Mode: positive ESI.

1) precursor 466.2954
91.0517: 123
117.0714: 91
119.0484: 135 "C8H7O+"
123.0439: 167 "C7H7O2+"
131.0853: 80 "C10H11+"
133.1003: 53 "C10H13+"
136.0751: 999 "C8H10NO+"
137.0806: 85
145.1021: 86
147.0450: 147
147.1144: 63
149.1311: 55
155.0847: 50 "C12H11+"
165.0537: 434 "C9H9O3+"
166.0604: 62
173.1306: 93 "C13H17+"
182.0818: 366 "C9H12NO3+"
185.1302: 60 "C14H17+"
187.1447: 94
201.1632: 54 "C15H21+"
463.3323: 73
464.2927: 60
What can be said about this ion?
C29H39NO4, [M+H]+: FA 20:5 amide of tyrosine or an isomer (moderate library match). The chain is known only by its carbons and double bonds. It comes off at 416 s.

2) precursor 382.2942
77.0363: 60
95.0855: 252 "C7H11+"
99.0820: 97
102.0543: 772 "C4H8NO2+"
103.0573: 57
107.0838: 65 "C8H11+"
120.0653: 999 "C4H10NO3+"
121.0962: 64
123.0427: 95 "C7H7O2+"
150.0586: 51
161.1297: 101
163.1485: 88 "C12H19+"
175.9805: 54
192.9741: 60
232.8620: 52
245.2345: 56
263.2387: 71
319.2801: 64
338.1640: 65
362.2775: 67
364.2918: 78
376.2196: 76
What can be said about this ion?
Ion formula C22H40NO4+; adduct and structure open. Confidence 1.00. It comes off at 421 s.

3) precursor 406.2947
91.0540: 100 "C7H7+"
102.0559: 214
105.0695: 64
119.0497: 130 "C8H7O+"
119.0824: 142
120.0636: 212
121.1015: 57
123.0432: 252 "C7H7O2+"
131.0830: 50
133.0998: 114
136.0747: 999 "C8H10NO+"
137.0771: 94
145.1002: 55
147.0434: 164 "C9H7O2+"
147.1171: 62
165.0531: 700 "C9H9O3+"
166.0559: 69
175.1465: 55
182.0793: 245 "C9H12NO3+"
183.0856: 50
203.1776: 79
269.2277: 49
Best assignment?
C24H39NO4, [M+H]+: Tyr-C15:0 or an isomer (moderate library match). c1cc(CC(NC(=O)CCCCCCCCCCCCCC)C(=O)O)ccc1O Chain isomers are possible. Compound class: Organic acids and derivatives > Carboxylic acids and derivatives. It comes off at 424 s.

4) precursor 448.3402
116.9743: 45
119.0494: 96 "C8H7O+"
119.0877: 76
120.0532: 112
120.0807: 999 "C8H10N+"
123.0418: 160
124.0480: 60
131.0485: 53 "C9H7O+"
136.0749: 291 "C8H10NO+"
137.0783: 191
147.0398: 96
148.0477: 86
149.0185: 44
165.0553: 245
166.0569: 165
166.0851: 445 "C9H12NO2+"
182.0815: 238 "C9H12NO3+"
183.0798: 114 "C13H11O+"
184.0842: 64
210.9282: 43
301.1718: 50
446.2705: 59
Best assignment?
Ion formula C27H46NO4+; adduct and structure open. Confidence 0.99. It comes off at 432 s.

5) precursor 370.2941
91.0533: 57 "C7H7+"
93.0699: 70 "C7H9+"
95.0867: 90
97.0997: 45 "C7H13+"
106.0496: 999 "C3H8NO3+"
106.1091: 51
107.0850: 323 "C8H11+"
109.0996: 181 "C8H13+"
111.0799: 43 "C7H11O+"
121.0990: 88
123.1161: 56 "C9H15+"
133.1011: 46 "C10H13+"
135.1154: 214 "C10H15+"
142.0260: 52
149.0122: 105
149.1309: 124 "C11H17+"
153.1326: 51
226.2582: 41
253.1143: 41
294.9058: 45
352.1778: 41
352.2791: 81
Annotation?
Ion formula C21H40NO4+; adduct and structure open. Class: Carboxylic acids and derivatives. Confidence 1.00. It comes off at 436 s.

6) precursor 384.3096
93.0703: 116 "C7H9+"
95.0892: 74
96.0922: 45
97.0990: 64
102.0549: 761 "C4H8NO2+"
104.0504: 84
107.0850: 148 "C8H11+"
109.0988: 74
120.0650: 999 "C4H10NO3+"
121.0678: 58
121.0989: 144
135.1180: 165
149.1311: 70 "C11H17+"
150.0555: 157
283.1922: 54
292.2625: 61
320.2943: 55 "C21H38NO+ (CH2O2 + H2O lost)"
338.2692: 165
339.2222: 63
357.2401: 49
366.3007: 180 "C22H40NO3+ (H2O lost)"
367.3046: 59
Annotation?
C22H41NO4, [M+H]+: FA 18:1 amide of threonine or an isomer (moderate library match). Double-bond position and branching are not determined. (N-acyl amide). It comes off at 446 s.

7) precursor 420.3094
83.0882: 39
119.0481: 147 "C8H7O+"
120.0506: 44
120.0791: 38
123.0420: 107
136.0757: 999 "C8H10NO+"
137.0780: 93
147.0445: 138 "C9H7O2+"
165.0535: 425 "C9H9O3+"
166.0592: 40
182.0797: 218 "C9H12NO3+"
235.1618: 32
299.1704: 34
Identity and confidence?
Level 3: C25H41NO4 | [M+H]+ | Tyr-C16:0 or isomer | CCCCCCCCCCCCCCCC(=O)NC(Cc1ccc(O)cc1)C(=O)O Chain isomers are possible. Belongs to Organic acids and derivatives > Carboxylic acids and derivatives. It comes off at 448 s.

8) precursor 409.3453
95.0856: 217 "C7H11+"
119.0845: 398 "C9H11+"
121.1015: 316 "C9H13+"
123.1169: 185 "C9H15+"
135.1172: 285 "C10H15+"
147.1143: 236
149.1304: 315
159.1153: 300 "C12H15+"
161.1297: 319
173.1300: 221
175.1469: 205 "C13H19+"
177.1625: 332 "C13H21+"
187.1466: 282 "C14H19+"
189.1637: 236 "C14H21+"
201.1631: 652 "C15H21+"
203.1422: 232 "C14H19O+"
203.1782: 369 "C15H23+"
215.1774: 402 "C16H23+"
217.1581: 392 "C15H21O+"
257.1924: 193
391.3313: 504 "C29H43+ (H2O lost)"
409.3428: 999 "precursor"
Best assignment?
Ion formula C29H45O+; adduct and structure open. Confidence 0.99. It comes off at 448 s.

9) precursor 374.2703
95.0845: 148 "C7H11+"
104.0518: 391 "C4H10NS+"
107.0825: 95
120.0785: 111
133.0319: 924 "C5H9O2S+"
142.0754: 101
143.0813: 102
147.1198: 119 "C8H19S+"
150.0579: 999 "C5H12NO2S+"
151.0542: 112
171.1175: 89
185.1313: 94 "C14H17+"
203.1785: 127 "C15H23+"
227.1794: 88 "C17H23+"
245.2270: 99
250.2540: 111
269.2261: 213 "C20H29+"
280.2604: 513 "C18H34NO+ (C2H6O2S lost)"
287.2358: 135 "C20H31O+ (H9NO2S lost)"
308.3026: 78
326.2671: 550 "C19H36NO3+ (CH4S lost)"
372.2910: 93
What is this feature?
Likely formula C20H39NO3S ([M+H]+, ion C20H40NO3S+). Class: Carboxylic acids and derivatives. Confidence 1.00. It comes off at 449 s.
Possible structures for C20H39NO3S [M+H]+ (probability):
16% 4-methylsulfanyl-2-(pentadecanoylamino)butanoic acid, CCCCCCCCCCCCCCC(=O)NC(CCSC)C(=O)O (in silico)
5% 2-(hexadecanoylamino)-4-sulfanylbutanoic acid, CCCCCCCCCCCCCCCC(=O)NC(CCS)C(=O)O
79% not listed

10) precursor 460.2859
91.0548: 119 "C7H7+"
104.0551: 203
105.0691: 118 "C8H9+"
117.0698: 325 "C9H9+"
129.0681: 283 "C10H9+"
131.0846: 381 "C10H11+"
133.0301: 999 "C5H9O2S+"
133.0995: 222 "C10H13+"
141.0687: 155 "C11H9+"
143.0840: 348 "C11H11+"
145.0990: 235
147.1177: 125
150.0570: 605 "C5H12NO2S+"
155.0862: 152 "C12H11+"
157.1008: 228 "C12H13+"
159.1154: 179 "C12H15+"
171.1162: 159 "C13H15+"
185.1316: 392 "C14H17+"
187.1478: 133 "C14H19+"
211.1504: 124 "C13H23S+"
299.0587: 166
412.2899: 122
Identity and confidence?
[M+H]+ of C27H41NO3S. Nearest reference: FA 22:6 amide of methionine; the fit is partial. Double-bond position and branching are not determined. It comes off at 456 s.

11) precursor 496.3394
91.0547: 62 "C7H7+"
105.0694: 41 "C8H9+"
117.0695: 36
119.0483: 166 "C8H7O+"
119.0846: 61 "C9H11+"
121.1039: 52
123.0429: 234 "C7H7O2+"
133.0996: 78 "C10H13+"
136.0750: 999 "C8H10NO+"
137.0779: 120
143.0848: 42 "C11H11+"
147.0426: 197 "C9H7O2+"
148.0455: 44
165.0532: 762 "C9H9O3+"
166.0559: 50
182.0799: 306 "C9H12NO3+"
203.1808: 52
217.1916: 36
231.2060: 32
297.2540: 35
315.2655: 47 "C22H35O+"
Which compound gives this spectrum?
Likely formula C31H45NO4 ([M+H]+, ion C31H46NO4+). Class: Carboxylic acids and derivatives. Confidence 0.98. It comes off at 460 s.

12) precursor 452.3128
105.0704: 80 "C8H9+"
119.0844: 78 "C9H11+"
120.0798: 999 "C8H10N+"
121.0854: 69
121.0978: 83
131.0499: 59 "C9H7O+"
133.0999: 103 "C10H13+"
145.0985: 46
149.0579: 56 "C9H9O2+"
159.1152: 65 "C12H15+"
161.1313: 59 "C12H17+"
166.0848: 314 "C9H12NO2+"
167.0865: 46
171.1147: 110
175.1459: 66 "C13H19+"
185.1306: 81 "C14H17+"
189.1613: 60
203.1774: 168 "C15H23+"
245.2252: 50 "C18H29+"
269.2239: 104 "C20H29+"
287.2350: 152 "C20H31O+"
450.2942: 140
What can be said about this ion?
Likely formula C29H41NO3 ([M+H]+, ion C29H42NO3+). Class: Carboxylic acids and derivatives. Confidence 0.95. It comes off at 475 s.

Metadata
Organism or sample type: Mus musculus
MS platform: impact
Method: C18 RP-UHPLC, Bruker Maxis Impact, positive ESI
Extract: methanol-water (1:1)
Health: healthy
Material: caecum tissue
Study: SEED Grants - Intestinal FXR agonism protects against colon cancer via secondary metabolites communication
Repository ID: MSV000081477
